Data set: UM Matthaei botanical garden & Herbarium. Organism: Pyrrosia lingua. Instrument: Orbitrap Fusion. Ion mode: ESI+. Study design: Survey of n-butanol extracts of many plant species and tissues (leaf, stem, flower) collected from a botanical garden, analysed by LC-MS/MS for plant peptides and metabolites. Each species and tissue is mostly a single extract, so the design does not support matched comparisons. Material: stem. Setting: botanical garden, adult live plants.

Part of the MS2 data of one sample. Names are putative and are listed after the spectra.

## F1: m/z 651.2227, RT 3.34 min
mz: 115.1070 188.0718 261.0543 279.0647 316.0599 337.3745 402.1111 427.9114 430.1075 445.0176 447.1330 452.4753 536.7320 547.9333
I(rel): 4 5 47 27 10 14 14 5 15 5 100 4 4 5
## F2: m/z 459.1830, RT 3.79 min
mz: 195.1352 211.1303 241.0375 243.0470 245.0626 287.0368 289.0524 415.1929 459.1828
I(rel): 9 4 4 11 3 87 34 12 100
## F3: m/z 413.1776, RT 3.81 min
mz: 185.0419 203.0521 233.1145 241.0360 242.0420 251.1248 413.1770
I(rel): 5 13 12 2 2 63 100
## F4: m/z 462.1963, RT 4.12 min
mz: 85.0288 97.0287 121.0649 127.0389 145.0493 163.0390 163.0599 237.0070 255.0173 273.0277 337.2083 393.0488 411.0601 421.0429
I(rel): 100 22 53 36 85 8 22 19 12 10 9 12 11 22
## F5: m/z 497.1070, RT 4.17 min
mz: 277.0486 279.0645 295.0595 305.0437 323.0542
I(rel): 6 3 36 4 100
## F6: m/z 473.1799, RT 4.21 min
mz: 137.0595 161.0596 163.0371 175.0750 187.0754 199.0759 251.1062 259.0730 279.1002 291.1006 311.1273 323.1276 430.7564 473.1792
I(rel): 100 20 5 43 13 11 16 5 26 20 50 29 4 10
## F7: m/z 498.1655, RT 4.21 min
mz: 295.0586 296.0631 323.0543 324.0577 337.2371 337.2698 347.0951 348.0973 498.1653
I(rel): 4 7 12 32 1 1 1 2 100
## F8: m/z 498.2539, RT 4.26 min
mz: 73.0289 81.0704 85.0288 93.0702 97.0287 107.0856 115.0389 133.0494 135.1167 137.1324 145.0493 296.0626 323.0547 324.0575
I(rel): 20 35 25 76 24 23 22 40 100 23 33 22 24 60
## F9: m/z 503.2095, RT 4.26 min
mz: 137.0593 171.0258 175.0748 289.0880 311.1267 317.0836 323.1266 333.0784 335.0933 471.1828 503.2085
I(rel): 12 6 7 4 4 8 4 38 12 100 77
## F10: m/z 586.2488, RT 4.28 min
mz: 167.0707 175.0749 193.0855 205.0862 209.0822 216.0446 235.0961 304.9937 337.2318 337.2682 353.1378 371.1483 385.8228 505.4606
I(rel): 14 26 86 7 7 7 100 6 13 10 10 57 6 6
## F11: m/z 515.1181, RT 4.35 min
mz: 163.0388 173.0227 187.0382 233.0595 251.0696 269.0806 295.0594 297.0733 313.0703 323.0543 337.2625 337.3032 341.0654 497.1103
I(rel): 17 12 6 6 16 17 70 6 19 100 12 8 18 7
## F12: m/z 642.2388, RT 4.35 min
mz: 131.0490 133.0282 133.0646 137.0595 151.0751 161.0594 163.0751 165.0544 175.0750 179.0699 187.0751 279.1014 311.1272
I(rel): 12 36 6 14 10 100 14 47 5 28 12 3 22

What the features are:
F1 (651.2227): Unassigned.
F2 (459.1830): Likely formula C19H32O11 ([M+Na]+, ion C19H32NaO11+). (p = 0.99).
Fragment ions: 195.1352 = C10H20NaO2+; 211.1303 = C10H20NaO3+; 243.0470 = C8H12NaO7+; 287.0368 = C9H12NaO9+; 289.0524 = C9H14NaO9+; 415.1929 = C18H32NaO9+ (loss of CO2); 459.1828 = precursor
F3 (413.1776): Likely formula C18H30O9 ([M+Na]+, ion C18H30NaO9+). (p = 0.98).
Fragment ions: 185.0419 = C6H10NaO5+; 203.0521 = C6H12NaO6+; 233.1145 = C12H18NaO3+; 251.1248 = C12H20NaO4+; 413.1770 = precursor
F4 (462.1963): Likely formula C20H28O11 ([M+NH4]+, ion C20H32NO11+). (p = 0.83).
Structure candidates for C20H28O11 [M+NH4]+, most likely first: 14% C=Cc1ccc(OC2OC(CO)C(OC3OC(CO)C(O)C(O)C3O)C(O)C2O)cc1; 12% C=CCc1ccc(O)c(OC2OC(COC3OC(CO)C(O)C3O)C(O)C(O)C2O)c1; 74% other
Fragment ions: 85.0288 = C4H5O2+; 97.0287 = C5H5O2+; 121.0649 = C8H9O+; 127.0389 = C6H7O3+; 145.0493 = C6H9O4+; 163.0390 = C9H7O3+; 163.0599 = C6H11O5+
F5 (497.1070): The ion is C25H21O11+.
Fragment ions: 277.0486 = C17H9O4+; 295.0595 = C17H11O5+; 323.0542 = C18H11O6+
F6 (473.1799): The ion is C25H29O9+. Class: 2-arylbenzofuran flavonoids.
Fragment ions: 137.0595 = C8H9O2+; 161.0596 = C10H9O2+; 175.0750 = C11H11O2+; 187.0754 = C12H11O2+; 199.0759 = C13H11O2+; 251.1062 = C17H15O2+; 291.1006 = C19H15O3+; 311.1273 = C19H19O4+; 323.1276 = C20H19O4+; 473.1792 = precursor
F7 (498.1655): Not annotated.
F8 (498.2539): The ion is C21H40NO12+. (p = 0.99).
Fragment ions: 73.0289 = C3H5O2+; 81.0704 = C6H9+; 85.0288 = C4H5O2+; 93.0702 = C7H9+; 97.0287 = C5H5O2+; 107.0856 = C8H11+; 115.0389 = C5H7O3+; 133.0494 = C5H9O4+; 135.1167 = C10H15+; 137.1324 = C10H17+; 145.0493 = C6H9O4+; 296.0626 = C9H14NO10+
F9 (503.2095): Likely formula C21H36O12 ([M+Na]+, ion C21H36NaO12+). (p = 0.96).
Fragment ions: 137.0593 = C8H9O2+; 171.0258 = C5H8NaO5+; 175.0748 = C11H11O2+; 317.0836 = C11H18NaO9+; 333.0784 = C11H18NaO10+; 471.1828 = C20H32NaO11+ (loss of CH4O); 503.2085 = precursor
F10 (586.2488): Likely formula C27H36O13 ([M+NH4]+, ion C27H40NO13+).
Structure candidates for C27H36O13 [M+NH4]+, most likely first: 14% COc1cc(C=CCO)ccc1OC(CO)C(OC1OC(CO)C(O)C(O)C1O)c1cc(OC)c(O)c(OC)c1; 86% other
Fragment ions: 167.0707 = C9H11O3+; 175.0749 = C11H11O2+; 193.0855 = C11H13O3+; 205.0862 = C12H13O3+; 235.0961 = C13H15O4+
F11 (515.1181): The ion is C25H23O12+.
Fragment ions: 163.0388 = C9H7O3+; 187.0382 = C11H7O3+; 233.0595 = C16H9O2+; 251.0696 = C16H11O3+; 269.0806 = C16H13O4+; 295.0594 = C17H11O5+; 313.0703 = C17H13O6+; 323.0543 = C18H11O6+; 341.0654 = C18H13O7+; 497.1103 = C25H21O11+ (loss of H2O)
F12 (642.2388): Likely formula C29H36O15 ([M+NH4]+, ion C29H40NO15+). (p = 0.99).
Fragment ions: 131.0490 = C9H7O+; 133.0282 = C8H5O2+; 133.0646 = C9H9O+; 137.0595 = C8H9O2+; 151.0751 = C9H11O2+; 161.0594 = C10H9O2+; 163.0751 = C10H11O2+; 165.0544 = C9H9O3+; 175.0750 = C11H11O2+; 179.0699 = C10H11O3+; 187.0751 = C12H11O2+; 311.1272 = C19H19O4+
